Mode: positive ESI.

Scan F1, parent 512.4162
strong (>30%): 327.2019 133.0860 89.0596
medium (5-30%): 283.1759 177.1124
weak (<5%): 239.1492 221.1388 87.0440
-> C26H58NO8+; most likely C26H54O8 as [M+NH4]+. No structure assigned. Class: Organooxygen compounds. Confidence 0.96. RT 742 s.
Candidates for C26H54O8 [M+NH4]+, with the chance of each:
Dodecylheptaglycol, CCCCCCCCCCCCOCCOCCOCCOCCOCCOCCOCCO, p=0.30
CCCCCCCCCCC(C)OCCOCCOCCOCCOCCOCCOCCO (in silico), p=0.05
not listed, p=0.65
Peak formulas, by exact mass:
89.0596 = C4H9O2+
177.1124 = C8H17O4+
239.1492 = C10H23O6+
327.2019 = C14H31O8+ loss of C12H27N

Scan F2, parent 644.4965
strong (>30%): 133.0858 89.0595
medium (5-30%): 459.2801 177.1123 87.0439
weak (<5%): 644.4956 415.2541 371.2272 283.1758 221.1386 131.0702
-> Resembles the [M+NH4]+ spectrum of Polidocanol (CCCCCCCCCCCCOCCOCCOCCOCCOCCOCCOCCOCCOCCO, m/z 600.4681); the precursor differs by +C2H4O. Formula C32H66O11, [M+NH4]+. The link is tentative. RT 745 s.
Peak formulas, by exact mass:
87.0439 = C4H7O2+
89.0595 = C4H9O2+
131.0702 = C6H11O3+
177.1123 = C8H17O4+
221.1386 = C10H21O5+
371.2272 = C16H35O9+
415.2541 = C18H39O10+
459.2801 = C20H43O11+ loss of C12H27N
644.4956 = C32H70NO11+ precursor

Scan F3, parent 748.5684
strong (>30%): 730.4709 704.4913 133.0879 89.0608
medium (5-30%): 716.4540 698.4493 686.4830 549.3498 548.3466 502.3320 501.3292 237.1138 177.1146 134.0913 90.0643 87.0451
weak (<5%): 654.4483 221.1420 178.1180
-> Not annotated. RT 754 s.

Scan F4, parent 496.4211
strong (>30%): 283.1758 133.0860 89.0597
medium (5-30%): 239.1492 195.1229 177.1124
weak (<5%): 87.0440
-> C26H58NO7+; most likely C26H54O7 as [M+NH4]+. No structure assigned. Class: Organooxygen compounds. Confidence 0.92. RT 738 s.
Candidates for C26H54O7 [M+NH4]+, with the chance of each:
3,6,9,12,15,18-Hexaoxadotriacontan-1-ol, CCCCCCCCCCCCCCOCCOCCOCCOCCOCCOCCO, p=0.30
CCCCCCCCCCCCC(C)OCCOCCOCCOCCOCCOCCO (in silico), p=0.07
not listed, p=0.63
Peak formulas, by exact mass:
195.1229 = C8H19O5+
239.1492 = C10H23O6+

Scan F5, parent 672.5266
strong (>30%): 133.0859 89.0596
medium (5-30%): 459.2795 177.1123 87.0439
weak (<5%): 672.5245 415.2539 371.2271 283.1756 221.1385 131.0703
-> C34H74NO11+; most likely C34H70O11 as [M+NH4]+. No structure assigned. Class: Organooxygen compounds. Confidence 0.93. RT 745 s.
Candidates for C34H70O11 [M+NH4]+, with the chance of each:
CCCCCCCCCCCCCCOCCOCCOCCOCCOCCOCCOCCOCCOCCOCCO, p=0.28
CCCCCCCCCCCCC(C)OCCOCCOCCOCCOCCOCCOCCOCCOCCOCCO (in silico), p=0.05
not listed, p=0.67
Peak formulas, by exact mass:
87.0439 = C4H7O2+
89.0596 = C4H9O2+
177.1123 = C8H17O4+
459.2795 = C20H43O11+
672.5245 = C34H74NO11+ precursor

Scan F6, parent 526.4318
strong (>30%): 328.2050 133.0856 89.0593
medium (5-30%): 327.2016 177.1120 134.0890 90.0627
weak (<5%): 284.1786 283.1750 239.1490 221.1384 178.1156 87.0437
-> C27H60NO8+; most likely C27H56O8 as [M+NH4]+. No structure assigned. Class: Organooxygen compounds. Confidence 0.92. RT 750 s.
Candidates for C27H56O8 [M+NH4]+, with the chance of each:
CCCCCCCCCCCCCOCCOCCOCCOCCOCCOCCOCCO, p=0.18
CCCCCCCCCCCC(C)OCCOCCOCCOCCOCCOCCOCCO (in silico), p=0.06
not listed, p=0.76
Peak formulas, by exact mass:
327.2016 = C14H31O8+ loss of C13H29N

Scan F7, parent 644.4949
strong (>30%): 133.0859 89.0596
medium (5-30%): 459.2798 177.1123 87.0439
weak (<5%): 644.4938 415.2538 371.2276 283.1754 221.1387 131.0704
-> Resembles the [M+NH4]+ spectrum of Polidocanol (CCCCCCCCCCCCOCCOCCOCCOCCOCCOCCOCCOCCOCCO, m/z 600.4681); the precursor differs by +C2H4O. Ion C32H70NO11+, neutral C32H66O11. The scaffold is a hypothesis. RT 741 s.
Peak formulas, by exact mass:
87.0439 = C4H7O2+
89.0596 = C4H9O2+
131.0704 = C6H11O3+
177.1123 = C8H17O4+
221.1387 = C10H21O5+
283.1754 = C12H27O7+
371.2276 = C16H35O9+
415.2538 = C18H39O10+
459.2798 = C20H43O11+ loss of C12H27N
644.4938 = C32H70NO11+ precursor

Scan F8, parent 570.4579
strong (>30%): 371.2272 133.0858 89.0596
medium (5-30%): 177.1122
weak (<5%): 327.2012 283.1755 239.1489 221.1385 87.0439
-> C29H64NO9+; most likely C29H60O9 as [M+NH4]+. No structure assigned. Class: Organooxygen compounds. Confidence 0.96. RT 747 s.
Candidates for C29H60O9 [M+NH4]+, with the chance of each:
CCCCCCCCCCCC(C)OCCOCCOCCOCCOCCOCCOCCOCCO, p=0.26
CCCCCCCCCCCCCOCCOCCOCCOCCOCCOCCOCCOCCO, p=0.14
CCCCCCCCCCC(CC)OCCOCCOCCOCCOCCOCCOCCOCCO (in silico), p=0.04
CCCCCCC(CCCCCC)OCCOCCOCCOCCOCCOCCOCCOCCO (in silico), p=0.03
not listed, p=0.53
Peak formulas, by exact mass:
87.0439 = C4H7O2+
89.0596 = C4H9O2+
177.1122 = C8H17O4+
283.1755 = C12H27O7+
371.2272 = C16H35O9+ loss of C13H29N

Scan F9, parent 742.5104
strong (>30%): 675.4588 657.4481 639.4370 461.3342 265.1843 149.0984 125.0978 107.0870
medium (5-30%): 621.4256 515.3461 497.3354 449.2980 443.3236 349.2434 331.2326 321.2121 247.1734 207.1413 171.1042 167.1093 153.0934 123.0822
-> No annotation. RT 752 s.

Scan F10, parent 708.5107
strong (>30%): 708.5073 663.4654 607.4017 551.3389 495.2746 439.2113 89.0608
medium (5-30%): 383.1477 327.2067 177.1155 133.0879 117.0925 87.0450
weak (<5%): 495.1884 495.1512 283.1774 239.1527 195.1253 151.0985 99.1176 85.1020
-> No annotation. RT 741 s.

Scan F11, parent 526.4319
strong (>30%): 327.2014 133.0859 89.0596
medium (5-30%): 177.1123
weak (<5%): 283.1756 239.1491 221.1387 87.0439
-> C27H60NO8+; most likely C27H56O8 as [M+NH4]+. No structure assigned. Class: Organooxygen compounds. Confidence 0.99. RT 742 s.
Candidates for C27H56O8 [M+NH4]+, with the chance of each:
CCCCCCCCCCCCCOCCOCCOCCOCCOCCOCCOCCO, p=0.19
CCCCCCCCCCCC(C)OCCOCCOCCOCCOCCOCCOCCO (in silico), p=0.10
not listed, p=0.71
Peak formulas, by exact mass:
239.1491 = C10H23O6+
283.1756 = C12H27O7+
327.2014 = C14H31O8+ loss of C13H29N

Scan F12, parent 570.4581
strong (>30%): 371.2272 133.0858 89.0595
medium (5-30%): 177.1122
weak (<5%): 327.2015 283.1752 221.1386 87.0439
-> C29H64NO9+; most likely C29H60O9 as [M+NH4]+. No structure assigned. Class: Organooxygen compounds. Confidence 0.96. RT 742 s.
Candidates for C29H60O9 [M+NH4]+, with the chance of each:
CCCCCCCCCCCC(C)OCCOCCOCCOCCOCCOCCOCCOCCO, p=0.26
CCCCCCCCCCCCCOCCOCCOCCOCCOCCOCCOCCOCCO, p=0.14
CCCCCCCCCCC(CC)OCCOCCOCCOCCOCCOCCOCCOCCO (in silico), p=0.04
CCCCCCC(CCCCCC)OCCOCCOCCOCCOCCOCCOCCOCCO (in silico), p=0.03
not listed, p=0.53
Peak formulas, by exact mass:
87.0439 = C4H7O2+
89.0595 = C4H9O2+
177.1122 = C8H17O4+
283.1752 = C12H27O7+
327.2015 = C14H31O8+
371.2272 = C16H35O9+ loss of C13H29N

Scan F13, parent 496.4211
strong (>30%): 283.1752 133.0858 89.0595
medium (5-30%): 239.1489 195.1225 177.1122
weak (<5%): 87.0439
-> C26H58NO7+; most likely C26H54O7 as [M+NH4]+. No structure assigned. Class: Organooxygen compounds. Confidence 0.92. RT 743 s.
Candidates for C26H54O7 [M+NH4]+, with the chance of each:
3,6,9,12,15,18-Hexaoxadotriacontan-1-ol, CCCCCCCCCCCCCCOCCOCCOCCOCCOCCOCCO, p=0.30
CCCCCCCCCCCCC(C)OCCOCCOCCOCCOCCOCCO (in silico), p=0.07
not listed, p=0.63
Peak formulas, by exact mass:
195.1225 = C8H19O5+
239.1489 = C10H23O6+
283.1752 = C12H27O7+

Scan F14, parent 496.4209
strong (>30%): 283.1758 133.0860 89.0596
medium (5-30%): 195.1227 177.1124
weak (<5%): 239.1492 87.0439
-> C26H58NO7+; most likely C26H54O7 as [M+NH4]+. No structure assigned. Class: Organooxygen compounds. Confidence 0.92. RT 749 s.
Candidates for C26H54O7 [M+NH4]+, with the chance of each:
3,6,9,12,15,18-Hexaoxadotriacontan-1-ol, CCCCCCCCCCCCCCOCCOCCOCCOCCOCCOCCO, p=0.30
CCCCCCCCCCCCC(C)OCCOCCOCCOCCOCCOCCO (in silico), p=0.07
not listed, p=0.63
Peak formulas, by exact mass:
195.1227 = C8H19O5+
239.1492 = C10H23O6+

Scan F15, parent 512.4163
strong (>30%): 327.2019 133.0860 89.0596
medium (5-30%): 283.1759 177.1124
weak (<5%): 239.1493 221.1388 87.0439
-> C26H58NO8+; most likely C26H54O8 as [M+NH4]+. No structure assigned. Class: Organooxygen compounds. Confidence 0.96. RT 739 s.
Candidates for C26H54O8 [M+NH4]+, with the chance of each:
Dodecylheptaglycol, CCCCCCCCCCCCOCCOCCOCCOCCOCCOCCOCCO, p=0.30
CCCCCCCCCCC(C)OCCOCCOCCOCCOCCOCCOCCO (in silico), p=0.05
not listed, p=0.65
Peak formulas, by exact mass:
89.0596 = C4H9O2+
177.1124 = C8H17O4+
239.1493 = C10H23O6+

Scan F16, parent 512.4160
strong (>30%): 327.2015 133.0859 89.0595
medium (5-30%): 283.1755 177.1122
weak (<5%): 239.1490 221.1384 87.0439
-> C26H58NO8+; most likely C26H54O8 as [M+NH4]+. No structure assigned. Class: Organooxygen compounds. Confidence 0.96. RT 749 s.
Candidates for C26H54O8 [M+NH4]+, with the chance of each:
Dodecylheptaglycol, CCCCCCCCCCCCOCCOCCOCCOCCOCCOCCOCCO, p=0.30
CCCCCCCCCCC(C)OCCOCCOCCOCCOCCOCCOCCO (in silico), p=0.05
not listed, p=0.65
Peak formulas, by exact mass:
89.0595 = C4H9O2+
177.1122 = C8H17O4+
239.1490 = C10H23O6+
283.1755 = C12H27O7+
327.2015 = C14H31O8+ loss of C12H27N

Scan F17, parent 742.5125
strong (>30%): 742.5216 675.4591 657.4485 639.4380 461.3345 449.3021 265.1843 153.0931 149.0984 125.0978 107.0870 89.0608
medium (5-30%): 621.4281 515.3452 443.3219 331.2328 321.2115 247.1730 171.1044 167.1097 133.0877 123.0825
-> No annotation. RT 745 s.

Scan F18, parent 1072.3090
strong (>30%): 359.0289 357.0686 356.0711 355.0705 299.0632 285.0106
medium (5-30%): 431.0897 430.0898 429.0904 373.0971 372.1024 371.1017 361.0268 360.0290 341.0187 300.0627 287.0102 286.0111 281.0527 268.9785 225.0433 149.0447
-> No annotation. RT 741 s.

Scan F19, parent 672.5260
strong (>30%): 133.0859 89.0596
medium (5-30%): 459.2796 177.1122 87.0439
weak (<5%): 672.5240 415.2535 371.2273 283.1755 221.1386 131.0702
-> C34H74NO11+; most likely C34H70O11 as [M+NH4]+. No structure assigned. Class: Organooxygen compounds. Confidence 0.93. RT 750 s.
Candidates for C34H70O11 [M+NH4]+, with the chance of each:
CCCCCCCCCCCCCCOCCOCCOCCOCCOCCOCCOCCOCCOCCOCCO, p=0.28
CCCCCCCCCCCCC(C)OCCOCCOCCOCCOCCOCCOCCOCCOCCOCCO (in silico), p=0.05
not listed, p=0.67
Peak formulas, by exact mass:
87.0439 = C4H7O2+
89.0596 = C4H9O2+
177.1122 = C8H17O4+
459.2796 = C20H43O11+
672.5240 = C34H74NO11+ precursor

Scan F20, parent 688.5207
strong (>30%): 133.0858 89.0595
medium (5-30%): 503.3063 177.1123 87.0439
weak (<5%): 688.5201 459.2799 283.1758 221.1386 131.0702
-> C34H74NO12+; most likely C34H70O12 as [M+NH4]+. No structure assigned. Class: Organooxygen compounds. Confidence 0.89. RT 748 s.
Candidates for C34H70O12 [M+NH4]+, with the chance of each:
CCCCCCCCCCCCOCCOCCOCCOCCOCCOCCOCCOCCOCCOCCOCCO, p=0.36
CCCCCCCCCCC(C)OCCOCCOCCOCCOCCOCCOCCOCCOCCOCCOCCO (in silico), p=0.04
not listed, p=0.60
Peak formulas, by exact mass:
87.0439 = C4H7O2+
89.0595 = C4H9O2+
177.1123 = C8H17O4+
503.3063 = C22H47O12+ loss of C12H27N
688.5201 = C34H74NO12+ precursor

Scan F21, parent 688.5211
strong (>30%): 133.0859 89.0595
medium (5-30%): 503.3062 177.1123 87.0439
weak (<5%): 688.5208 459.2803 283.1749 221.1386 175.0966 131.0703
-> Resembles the [M+NH4]+ spectrum of Polidocanol (CCCCCCCCCCCCOCCOCCOCCOCCOCCOCCOCCOCCOCCO, m/z 600.4681); the precursor differs by +C4H8O2. Ion C34H74NO12+, neutral C34H70O12. The formula is firmer than the structure. RT 743 s.
Peak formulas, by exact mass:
87.0439 = C4H7O2+
89.0595 = C4H9O2+
131.0703 = C6H11O3+
175.0966 = C8H15O4+
177.1123 = C8H17O4+
221.1386 = C10H21O5+
283.1749 = C12H27O7+
459.2803 = C20H43O11+
503.3062 = C22H47O12+ loss of C12H27N
688.5208 = C34H74NO12+ precursor

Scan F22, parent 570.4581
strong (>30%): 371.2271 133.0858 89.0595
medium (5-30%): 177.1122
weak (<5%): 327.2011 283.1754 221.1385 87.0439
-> C29H64NO9+; most likely C29H60O9 as [M+NH4]+. No structure assigned. Class: Organooxygen compounds. Confidence 0.96. RT 753 s.
Candidates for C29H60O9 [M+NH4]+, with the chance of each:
CCCCCCCCCCCC(C)OCCOCCOCCOCCOCCOCCOCCOCCO, p=0.26
CCCCCCCCCCCCCOCCOCCOCCOCCOCCOCCOCCOCCO, p=0.14
CCCCCCCCCCC(CC)OCCOCCOCCOCCOCCOCCOCCOCCO (in silico), p=0.04
CCCCCCC(CCCCCC)OCCOCCOCCOCCOCCOCCOCCOCCO (in silico), p=0.03
not listed, p=0.53
Peak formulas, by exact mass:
87.0439 = C4H7O2+
89.0595 = C4H9O2+
177.1122 = C8H17O4+
283.1754 = C12H27O7+
327.2011 = C14H31O8+
371.2271 = C16H35O9+ loss of C13H29N

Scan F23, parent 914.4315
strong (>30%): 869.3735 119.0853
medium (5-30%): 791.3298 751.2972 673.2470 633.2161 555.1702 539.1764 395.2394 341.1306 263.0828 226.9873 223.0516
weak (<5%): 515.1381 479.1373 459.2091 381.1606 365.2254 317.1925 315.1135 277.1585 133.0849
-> Not annotated. RT 739 s.

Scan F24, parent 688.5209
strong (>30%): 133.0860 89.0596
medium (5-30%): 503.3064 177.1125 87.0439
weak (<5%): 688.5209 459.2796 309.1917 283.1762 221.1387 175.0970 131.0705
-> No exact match. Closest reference: Polidocanol, CCCCCCCCCCCCOCCOCCOCCOCCOCCOCCOCCOCCOCCO ([M+NH4]+ 600.4681), shifted by +88.0524 (+C4H8O2). Likely C34H70O12, observed as [M+NH4]+. The scaffold is a hypothesis. RT 738 s.
Peak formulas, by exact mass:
87.0439 = C4H7O2+
89.0596 = C4H9O2+
131.0705 = C6H11O3+
175.0970 = C8H15O4+
177.1125 = C8H17O4+
221.1387 = C10H21O5+
459.2796 = C20H43O11+
503.3064 = C22H47O12+ loss of C12H27N
688.5209 = C34H74NO12+ precursor

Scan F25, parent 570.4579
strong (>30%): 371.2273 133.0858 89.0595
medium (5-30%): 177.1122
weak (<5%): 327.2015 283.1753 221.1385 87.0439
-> C29H64NO9+; most likely C29H60O9 as [M+NH4]+. No structure assigned. Class: Organooxygen compounds. Confidence 0.96. RT 738 s.
Candidates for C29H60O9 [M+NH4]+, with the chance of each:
CCCCCCCCCCCC(C)OCCOCCOCCOCCOCCOCCOCCOCCO, p=0.26
CCCCCCCCCCCCCOCCOCCOCCOCCOCCOCCOCCOCCO, p=0.14
CCCCCCCCCCC(CC)OCCOCCOCCOCCOCCOCCOCCOCCO (in silico), p=0.04
CCCCCCC(CCCCCC)OCCOCCOCCOCCOCCOCCOCCOCCO (in silico), p=0.03
not listed, p=0.53
Peak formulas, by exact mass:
87.0439 = C4H7O2+
89.0595 = C4H9O2+
177.1122 = C8H17O4+
283.1753 = C12H27O7+
327.2015 = C14H31O8+
371.2273 = C16H35O9+ loss of C13H29N

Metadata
Organism or sample type: Amycolatopsis japonicum
Mass spectrometer: Orbitrap ID-X
Preparation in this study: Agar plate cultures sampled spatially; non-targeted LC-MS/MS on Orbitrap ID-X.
Sample: setting: agar plate
Data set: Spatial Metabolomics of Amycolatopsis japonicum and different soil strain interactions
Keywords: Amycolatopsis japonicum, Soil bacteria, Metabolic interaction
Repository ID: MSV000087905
